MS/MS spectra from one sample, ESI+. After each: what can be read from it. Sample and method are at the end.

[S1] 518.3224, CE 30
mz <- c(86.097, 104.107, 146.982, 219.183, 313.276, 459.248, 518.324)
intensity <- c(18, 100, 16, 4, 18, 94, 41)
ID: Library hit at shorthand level: LPC 16:0 | C24H50NO7P | [M+Na]+. Class: lysophosphatidylcholine. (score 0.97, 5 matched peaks). tR 84 s.
Annotated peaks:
  518.324 precursor
  459.248 C21H41NaO7P+ (C3H9N lost)
  146.982 C2H5NaO4P+
  104.107 C5H14NO+
  86.097 C5H12N+

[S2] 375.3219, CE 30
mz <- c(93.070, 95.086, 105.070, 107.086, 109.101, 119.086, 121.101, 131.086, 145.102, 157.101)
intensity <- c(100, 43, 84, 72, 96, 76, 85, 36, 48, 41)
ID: Formula only (level 4): ion C20H43N2O4+; adduct uncertain. tR 98 s.
Annotated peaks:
  157.101 C12H13+
  145.102 C11H13+
  131.086 C10H11+
  121.101 C9H13+
  119.086 C9H11+
  109.101 C8H13+
  107.086 C8H11+
  105.070 C8H9+
  95.086 C7H11+
  93.070 C7H9+

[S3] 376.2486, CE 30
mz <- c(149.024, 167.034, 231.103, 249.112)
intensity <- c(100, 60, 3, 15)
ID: The ion is C22H34NO4+. Class: Benzene and substituted derivatives. tR 110 s.
Annotated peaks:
  249.112 C14H17O4+
  167.034 C8H7O4+
  149.024 C8H5O3+

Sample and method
Species: Arabidopsis thaliana
MS platform: Thermo Q Exactive HF hybrid Orbitrap
Sample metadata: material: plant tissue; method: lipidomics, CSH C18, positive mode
Dataset: Arabidopsis Nit1 knockout metabolomics
